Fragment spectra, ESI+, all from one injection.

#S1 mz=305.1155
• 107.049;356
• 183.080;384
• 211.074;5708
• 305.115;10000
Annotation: The ion is C20H17O3+. Retention 553 s.
Peak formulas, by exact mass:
  107.049 C7H7O+
  183.080 C13H11O+
  211.074 C14H11O2+ (loss of C6H6O)
  305.115 C20H17O3+ (precursor)

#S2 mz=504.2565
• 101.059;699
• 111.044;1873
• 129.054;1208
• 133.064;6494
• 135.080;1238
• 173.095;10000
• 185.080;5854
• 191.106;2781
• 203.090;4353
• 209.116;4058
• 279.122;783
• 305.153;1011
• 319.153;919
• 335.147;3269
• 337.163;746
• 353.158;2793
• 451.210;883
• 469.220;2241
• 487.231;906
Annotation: Likely formula C27H34O8 ([M+NH4]+, ion C27H38NO8+). Retention 559 s.
Peak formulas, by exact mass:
  101.059 C5H9O2+
  111.044 C6H7O2+
  129.054 C6H9O3+
  133.064 C9H9O+
  135.080 C9H11O+
  173.095 C12H13O+
  185.080 C9H13O4+
  191.106 C12H15O2+
  203.090 C9H15O5+
  209.116 C12H17O3+
  279.122 C15H19O5+
  319.153 C18H23O5+
  335.147 C18H23O6+
  337.163 C18H25O6+
  353.158 C18H25O7+
  451.210 C27H31O6+ (loss of 2 H2O + NH3)
  469.220 C27H33O7+ (loss of H2O + NH3)
  487.231 C27H35O8+ (loss of NH3)
Structure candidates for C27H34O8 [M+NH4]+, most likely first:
  CC(C)(c1ccc(OCC(O)COC(=O)CCCCC(=O)O)cc1)c1ccc(OCC2CO2)cc1 (in silico): 18%
  other: 82%

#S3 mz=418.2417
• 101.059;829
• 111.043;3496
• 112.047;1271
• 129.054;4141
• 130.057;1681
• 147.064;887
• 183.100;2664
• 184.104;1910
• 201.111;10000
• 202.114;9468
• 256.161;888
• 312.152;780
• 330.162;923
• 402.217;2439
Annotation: The ion is C20H36NO8+. Retention 571 s.
Peak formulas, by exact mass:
  101.059 C5H9O2+
  111.043 C6H7O2+
  129.054 C6H9O3+
  147.064 C6H11O4+
  183.100 C10H15O3+
  201.111 C10H17O4+

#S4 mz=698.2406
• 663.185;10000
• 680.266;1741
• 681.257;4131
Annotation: Unassigned. Retention 598 s.

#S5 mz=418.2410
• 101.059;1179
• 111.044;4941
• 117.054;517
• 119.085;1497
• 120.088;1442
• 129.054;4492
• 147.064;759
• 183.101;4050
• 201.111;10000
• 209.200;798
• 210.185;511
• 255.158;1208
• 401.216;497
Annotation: The ion is C20H36NO8+. Retention 609 s.
Peak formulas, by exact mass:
  101.059 C5H9O2+
  111.044 C6H7O2+
  117.054 C5H9O3+
  119.085 C9H11+
  129.054 C6H9O3+
  147.064 C6H11O4+
  183.101 C10H15O3+
  201.111 C10H17O4+
  210.185 C13H24NO+
  255.158 C14H23O4+
  401.216 C20H33O8+ (loss of NH3)

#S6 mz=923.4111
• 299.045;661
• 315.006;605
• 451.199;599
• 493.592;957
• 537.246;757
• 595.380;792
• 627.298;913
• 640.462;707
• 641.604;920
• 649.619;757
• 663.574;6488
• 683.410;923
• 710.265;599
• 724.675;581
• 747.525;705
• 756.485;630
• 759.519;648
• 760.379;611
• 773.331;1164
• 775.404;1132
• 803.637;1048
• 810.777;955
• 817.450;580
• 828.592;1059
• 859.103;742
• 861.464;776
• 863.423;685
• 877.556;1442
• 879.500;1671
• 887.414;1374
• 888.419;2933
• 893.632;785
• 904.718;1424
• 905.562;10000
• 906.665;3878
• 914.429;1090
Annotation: No confident match or formula. Retention 619 s.

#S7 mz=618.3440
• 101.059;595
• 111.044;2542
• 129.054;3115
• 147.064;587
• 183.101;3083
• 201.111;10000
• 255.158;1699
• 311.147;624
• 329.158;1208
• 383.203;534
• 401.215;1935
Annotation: (AA-BD)3 cyclic, O=C1CCCCC(=O)OCCCCOC(=O)CCCCC(=O)OCCCCOC(=O)CCCCC(=O)OCCCCO1 or a close isomer (C30H48O12, [M+NH4]+). Likely class: Carboxylic acids and derivatives. Retention 636 s.
Peak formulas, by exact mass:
  101.059 C5H9O2+
  111.044 C6H7O2+
  129.054 C6H9O3+
  147.064 C6H11O4+
  183.101 C10H15O3+
  201.111 C10H17O4+
  255.158 C14H23O4+
  311.147 C16H23O6+
  329.158 C16H25O7+
  383.203 C20H31O7+
  401.215 C20H33O8+
Structure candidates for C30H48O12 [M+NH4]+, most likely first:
  (AA-BD)3 cyclic, O=C1CCCCC(=O)OCCCCOC(=O)CCCCC(=O)OCCCCOC(=O)CCCCC(=O)OCCCCO1: 41%
  other: 59%

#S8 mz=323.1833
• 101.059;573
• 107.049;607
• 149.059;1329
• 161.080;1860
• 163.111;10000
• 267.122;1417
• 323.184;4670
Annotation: Ion formula probably C18H27O5+. Retention 640 s.
Peak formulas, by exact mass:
  101.059 C5H9O2+
  107.049 C7H7O+
  149.059 C9H9O2+
  161.080 C7H13O4+
  163.111 C11H15O+
  267.122 C14H19O5+ (loss of C4H8)
  323.184 C18H27O5+ (precursor)
Structure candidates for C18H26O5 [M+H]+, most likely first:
  CC(C)(C)c1cc(CCC(=O)OCC2(CO)COC2)ccc1O (in silico): 14%
  other: 86%

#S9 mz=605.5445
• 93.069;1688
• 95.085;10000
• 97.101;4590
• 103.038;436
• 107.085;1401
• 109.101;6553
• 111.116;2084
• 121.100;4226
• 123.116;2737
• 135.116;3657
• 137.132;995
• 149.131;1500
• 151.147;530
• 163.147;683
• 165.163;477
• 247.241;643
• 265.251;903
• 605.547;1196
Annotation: The ion is C39H73O4+. Likely class: Glycerolipids. Retention 660 s.
Peak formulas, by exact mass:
  93.069 C7H9+
  95.085 C7H11+
  97.101 C7H13+
  103.038 C4H7O3+
  107.085 C8H11+
  109.101 C8H13+
  111.116 C8H15+
  121.100 C9H13+
  123.116 C9H15+
  135.116 C10H15+
  137.132 C10H17+
  149.131 C11H17+
  151.147 C11H19+
  163.147 C12H19+
  165.163 C12H21+
  247.241 C18H31+
  265.251 C18H33O+
  605.547 C39H73O4+ (precursor)

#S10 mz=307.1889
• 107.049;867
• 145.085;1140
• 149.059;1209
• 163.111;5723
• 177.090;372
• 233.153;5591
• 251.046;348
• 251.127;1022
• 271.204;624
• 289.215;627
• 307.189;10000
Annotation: The ion is C18H27O4+. Retention 724 s.
Peak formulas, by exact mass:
  107.049 C7H7O+
  145.085 C7H13O3+
  149.059 C9H9O2+
  163.111 C11H15O+
  177.090 C11H13O2+
  233.153 C15H21O2+ (loss of C3H6O2)
  251.127 C14H19O4+ (loss of C4H8)
  307.189 C18H27O4+ (precursor)

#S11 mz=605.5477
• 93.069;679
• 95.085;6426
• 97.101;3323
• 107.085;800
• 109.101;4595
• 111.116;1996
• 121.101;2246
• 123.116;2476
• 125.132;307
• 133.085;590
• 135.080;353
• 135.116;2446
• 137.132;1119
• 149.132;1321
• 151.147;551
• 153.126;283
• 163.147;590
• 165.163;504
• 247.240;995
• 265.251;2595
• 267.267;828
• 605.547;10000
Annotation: Likely formula C39H74O5 ([M+H-H2O]+, ion C39H73O4+). Likely class: Glycerolipids. Retention 728 s.
Peak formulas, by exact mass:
  93.069 C7H9+
  95.085 C7H11+
  97.101 C7H13+
  107.085 C8H11+
  109.101 C8H13+
  111.116 C8H15+
  121.101 C9H13+
  123.116 C9H15+
  125.132 C9H17+
  135.080 C9H11O+
  135.116 C10H15+
  137.132 C10H17+
  149.132 C11H17+
  151.147 C11H19+
  153.126 C10H17O+
  163.147 C12H19+
  165.163 C12H21+
  247.240 C18H31+
  265.251 C18H33O+
  267.267 C18H35O+
  605.547 C39H73O4+ (precursor)

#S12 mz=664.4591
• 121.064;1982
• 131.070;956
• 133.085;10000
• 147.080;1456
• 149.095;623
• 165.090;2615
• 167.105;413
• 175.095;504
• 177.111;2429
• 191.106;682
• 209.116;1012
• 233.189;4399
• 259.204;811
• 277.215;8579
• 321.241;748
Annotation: Likely formula C34H62O11 ([M+NH4]+, ion C34H66NO11+). Likely class: Benzene and substituted derivatives. Retention 801 s.
Peak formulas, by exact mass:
  121.064 C8H9O+
  131.070 C6H11O3+
  133.085 C6H13O3+
  147.080 C10H11O+
  149.095 C10H13O+
  165.090 C10H13O2+
  167.105 C10H15O2+
  175.095 C8H15O4+
  177.111 C8H17O4+
  191.106 C12H15O2+
  209.116 C12H17O3+
  233.189 C16H25O+
  259.204 C18H27O+
  277.215 C18H29O2+
  321.241 C20H33O3+
Structure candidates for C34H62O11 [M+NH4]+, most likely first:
  Oxtoxynol-10, CC(C)(C)CC(C)(C)c1ccc(OCCOCCOCCOCCOCCOCCOCCOCCOCCOCCO)cc1: 47%
  CCCCCCCCc1ccc(OCCOCCOCCOCCOCCOCCOCCOCCOCCOCCO)cc1: 9%
  CCCCCC(C)(C)c1ccc(OCCOCCOCCOCCOCCOCCOCCOCCOCCOCCO)cc1: 3%
  other: 41%

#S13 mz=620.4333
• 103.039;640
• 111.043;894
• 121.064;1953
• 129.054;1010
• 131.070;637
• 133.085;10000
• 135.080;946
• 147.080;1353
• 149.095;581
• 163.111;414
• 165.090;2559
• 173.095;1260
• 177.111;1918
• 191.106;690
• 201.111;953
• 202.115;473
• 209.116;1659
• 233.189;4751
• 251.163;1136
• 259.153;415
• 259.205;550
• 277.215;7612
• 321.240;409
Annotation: Likely formula C32H58O10 ([M+NH4]+, ion C32H62NO10+). Likely class: Benzene and substituted derivatives. Retention 836 s.
Peak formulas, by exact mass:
  103.039 C4H7O3+
  111.043 C6H7O2+
  121.064 C8H9O+
  129.054 C6H9O3+
  131.070 C6H11O3+
  133.085 C6H13O3+
  135.080 C9H11O+
  147.080 C10H11O+
  149.095 C10H13O+
  163.111 C11H15O+
  165.090 C10H13O2+
  173.095 C12H13O+
  177.111 C8H17O4+
  191.106 C12H15O2+
  201.111 C10H17O4+
  209.116 C12H17O3+
  233.189 C16H25O+
  251.163 C15H23O3+
  259.153 C13H23O5+
  259.205 C18H27O+
  277.215 C18H29O2+
  321.240 C20H33O3+
Structure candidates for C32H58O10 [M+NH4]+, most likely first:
  Igepal CA, CC(C)(C)CC(C)(C)c1ccc(OCCOCCOCCOCCOCCOCCOCCOCCOCCO)cc1: 44%
  CCCCCCCCc1ccc(OCCOCCOCCOCCOCCOCCOCCOCCOCCO)cc1: 14%
  other: 42%

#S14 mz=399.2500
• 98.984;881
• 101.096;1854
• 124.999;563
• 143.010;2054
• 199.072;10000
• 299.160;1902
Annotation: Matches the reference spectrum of Tri(butoxyethyl)phosphate. Formula C18H39O7P, ion [M+H]+, structure CCCCOCCOP(=O)(OCCOCCCC)OCCOCCCC. (Organic acids and derivatives > Organic phosphoric acids and derivatives). Retention 843 s.
Peak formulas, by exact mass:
  98.984 H4O4P+
  101.096 C6H13O+ from *CCOCCCC
  124.999 C2H6O4P+
  143.010 C2H8O5P+
  199.072 C6H16O5P+
  299.160 C12H28O6P+ from *OP(=O)(OCCOCCCC)OCCOCCCC

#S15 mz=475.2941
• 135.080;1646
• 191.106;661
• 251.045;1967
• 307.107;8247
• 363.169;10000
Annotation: Likely formula C28H43O4P ([M+H]+, ion C28H44O4P+). Likely class: Organic phosphoric acids and derivatives. Retention 901 s.
Peak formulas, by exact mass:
  135.080 C9H11O+
  251.045 C12H12O4P+
  307.107 C16H20O4P+
  363.169 C20H28O4P+
Structure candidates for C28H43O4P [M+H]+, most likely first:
  bis(2,4-ditert-butylphenyl) hydrogen phosphate, CC(C)(C)c1ccc(OP(=O)(O)Oc2ccc(C(C)(C)C)cc2C(C)(C)C)c(C(C)(C)C)c1: 35%
  other: 65%

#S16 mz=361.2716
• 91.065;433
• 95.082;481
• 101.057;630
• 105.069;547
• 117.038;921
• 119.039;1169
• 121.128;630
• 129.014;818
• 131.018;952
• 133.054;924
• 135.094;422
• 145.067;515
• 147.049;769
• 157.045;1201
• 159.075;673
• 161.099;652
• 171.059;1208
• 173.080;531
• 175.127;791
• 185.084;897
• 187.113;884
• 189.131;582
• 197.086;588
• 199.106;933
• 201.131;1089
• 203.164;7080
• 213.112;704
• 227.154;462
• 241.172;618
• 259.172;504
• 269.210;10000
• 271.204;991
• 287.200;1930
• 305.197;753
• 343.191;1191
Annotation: The ion is C23H37O3+. Retention 948 s.
Peak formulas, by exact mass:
  105.069 C8H9+
  203.164 C11H23O3+
  269.210 C16H29O3+ (loss of C7H8)
  271.204 C19H27O+ (loss of C4H10O2)
  287.200 C19H27O2+ (loss of C4H10O)
Structure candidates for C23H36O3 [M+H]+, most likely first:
  Drostanolone propionate, CCC(=O)OC1CCC2C3CCC4CC(=O)C(C)CC4(C)C3CCC12C: 25%
  other: 75%

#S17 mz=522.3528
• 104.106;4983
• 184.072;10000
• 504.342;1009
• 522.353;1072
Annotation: Lipid: LPC 18:1 (C26H52NO7P, [M+H]+). Retention 1107 s.
Peak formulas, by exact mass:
  104.106 C5H14NO+
  184.072 C5H15NO4P+
  504.342 C26H51NO6P+ (loss of H2O)
  522.353 C26H53NO7P+ (precursor)

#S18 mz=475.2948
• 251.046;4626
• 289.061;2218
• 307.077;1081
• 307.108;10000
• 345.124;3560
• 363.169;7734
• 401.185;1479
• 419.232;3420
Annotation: Likely formula C28H43O4P ([M+H]+, ion C28H44O4P+). Likely class: Organic phosphoric acids and derivatives. Retention 1108 s.
Peak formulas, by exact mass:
  251.046 C12H12O4P+
  307.108 C16H20O4P+
  363.169 C20H28O4P+
  419.232 C24H36O4P+ (loss of C4H8)
Structure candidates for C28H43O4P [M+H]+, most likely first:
  bis(2,4-ditert-butylphenyl) hydrogen phosphate, CC(C)(C)c1ccc(OP(=O)(O)Oc2ccc(C(C)(C)C)cc2C(C)(C)C)c(C(C)(C)C)c1: 34%
  other: 66%

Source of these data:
Organism or sample type: Homo sapiens
Mass spectrometer: LTQ Orbitrap Velos
Preparation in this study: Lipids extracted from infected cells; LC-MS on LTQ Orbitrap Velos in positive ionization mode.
Sample metadata: dose: MOI 5; strain: 2B4; material: cells; method: lipidomics, positive ionization, LTQ Orbitrap Velos; time: 48 h post-infection; treatment: mock infection
Study: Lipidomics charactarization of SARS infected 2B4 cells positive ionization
Tags: proteomics
